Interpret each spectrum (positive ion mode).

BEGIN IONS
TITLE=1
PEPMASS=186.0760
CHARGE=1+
60.0439 5 C2H6NO+
98.0593 3
108.0433 4
126.0546 13 C6H8NO2+
127.0386 7 C6H7O3+
138.0545 67 C7H8NO2+
140.0707 3
140.1064 15
144.0649 100 C6H10NO3+
168.0650 41 C8H10NO3+
END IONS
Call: Ion formula C8H12NO4+; adduct and structure open. Class: Organooxygen compounds. Eluted at 1.9 min.

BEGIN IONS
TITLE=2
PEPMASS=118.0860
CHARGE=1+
51.9029 6
54.0849 8
70.9210 9
72.0803 100 C4H10N+
86.9151 4
111.0516 4
114.0792 4
END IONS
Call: Ion formula C5H12NO2+; adduct and structure open. Class: Carboxylic acids and derivatives. Eluted at 2.0 min.

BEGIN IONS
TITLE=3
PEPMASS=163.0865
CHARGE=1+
54.0836 9
70.9212 10
109.0755 7 C6H9N2+
120.1166 6
121.0756 23 C7H9N2+
129.1028 5
133.0752 16 C8H9N2+
135.0912 100 C8H11N2+
138.9946 5
145.0755 24 C9H9N2+
END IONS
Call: Ion formula C9H11N2O+; adduct and structure open. Eluted at 2.0 min.

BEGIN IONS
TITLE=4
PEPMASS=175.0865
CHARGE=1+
54.0670 12
54.0695 12
54.0723 18
54.0756 25
54.0789 31
54.0843 21
120.1183 12
129.1714 13
130.0647 78 C9H8N+
158.0595 100 C10H8NO+
END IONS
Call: C10H11N2O+; most likely C10H10N2O as [M+H]+. No structure assigned. Eluted at 2.3 min.
Chance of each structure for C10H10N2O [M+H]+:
indole-3-acetamide, NC(=O)Cc1c[nH]c2ccccc12 0.16
(5-(pyridin-3-yl)furan-2-yl)methanamine, NCc1ccc(-c2cccnc2)o1 0.06
amino(quinolin-8-yl)methanol, NC(O)c1cccc2cccnc12 0.05
none of these 0.73

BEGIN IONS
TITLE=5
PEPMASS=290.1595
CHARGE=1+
85.0280 13 C4H5O2+
101.0593 10 C5H9O2+
129.0543 25 C6H9O3+
192.9676 4
193.0899 3
193.1693 4
213.0754 100 C10H13O5+
231.0859 52 C10H15O6+
262.7534 3
270.2491 4
END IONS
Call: Ion formula C13H24NO6+; adduct and structure open. Class: Fatty Acyls. Eluted at 2.5 min.

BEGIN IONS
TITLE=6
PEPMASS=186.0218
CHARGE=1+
54.0606 11
54.0723 20
54.0748 20
54.0777 16
54.0816 17
54.0850 29
112.0209 15 C5H6NS+
124.0386 12 C6H6NO2+
140.0160 57 C6H6NOS+
158.0264 100 C6H8NO2S+
END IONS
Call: C7H8NO3S+; most likely C7H7NO3S as [M+H]+. No structure assigned. Eluted at 2.6 min.

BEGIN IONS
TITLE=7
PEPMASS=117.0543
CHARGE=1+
54.0685 16
54.0779 25
54.0801 44
54.0826 22
71.0123 66 C3H3O2+
75.0436 34 C3H7O2+
89.0229 100 C3H5O3+
END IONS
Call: C5H9O3+; most likely C5H8O3 as [M+H]+. No structure assigned. Eluted at 2.9 min.
Chance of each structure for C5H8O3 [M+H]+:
Ethyl pyruvate, CCOC(=O)C(C)=O 0.44
3-ethoxy-3H-dioxole, CCOC1C=COO1 0.10
none of these 0.46

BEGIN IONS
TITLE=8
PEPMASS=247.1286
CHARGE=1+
129.0654 14 C5H9N2O2+
136.0757 19 C8H10NO+
183.1121 17 C9H15N2O2+
192.9281 14
193.0068 16
193.1213 18
193.1994 14
201.0063 49
201.1229 100 C9H17N2O3+
229.1178 45 C10H17N2O4+
END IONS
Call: Ion formula C10H19N2O5+; adduct and structure open. Class: Carboxylic acids and derivatives. Eluted at 3.0 min.

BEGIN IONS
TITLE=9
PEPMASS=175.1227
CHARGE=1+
54.0722 3
54.0785 3
94.0647 10 C6H8N+
132.0804 5 C9H10N+
134.0959 6 C9H12N+
146.0960 3
147.0911 4
148.1116 100 C10H14N+
158.0960 52 C11H12N+
160.0992 12
END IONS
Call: C11H15N2+; most likely C11H14N2 as [M+H]+. No structure assigned. Eluted at 3.2 min.

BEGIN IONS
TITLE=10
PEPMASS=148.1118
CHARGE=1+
54.0608 19
54.0636 18
54.0722 27
54.0743 19
54.0813 15
94.0646 79 C6H8N+
107.0851 25 C8H11+
120.0803 91 C8H10N+
131.0850 85 C10H11+
133.0880 100
END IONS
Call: Ion formula C10H14N+; adduct and structure open. Eluted at 3.2 min.

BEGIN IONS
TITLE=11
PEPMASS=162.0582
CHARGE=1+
54.0712 9
54.0740 7
54.0778 13
54.0800 23
54.0826 20
54.0854 13
70.9210 11
98.0596 100 C5H8NO+
129.1725 9
143.0209 10
END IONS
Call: C6H12NO2S+; most likely C6H11NO2S as [M+H]+. No structure assigned. Eluted at 3.6 min.

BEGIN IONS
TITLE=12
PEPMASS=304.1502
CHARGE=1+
132.1016 10 C6H14NO2+
145.0604 6 C5H9N2O3+
173.0554 16 C6H9N2O4+
189.1228 3
191.0658 3
240.1337 31 C11H18N3O3+
241.1176 4 C11H17N2O4+
258.1444 17 C11H20N3O4+
268.1287 36 C12H18N3O4+
286.1391 100 C12H20N3O5+
END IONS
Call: C12H22N3O6+; most likely C12H21N3O6 as [M+H]+. No structure assigned. Eluted at 3.8 min.

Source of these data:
Source: Homo sapiens
Acquired on: LTQ Orbitrap
Method: positive ionization, DDA, LTQ Orbitrap
Time: 24 h
Treatment: bilberry (Vaccinium myrtillus) supplement
Material: urine
Dataset: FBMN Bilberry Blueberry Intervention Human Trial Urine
Tags: Metabolomics, Clinical trial, Human Urine, High Resolution LC-MS
Repository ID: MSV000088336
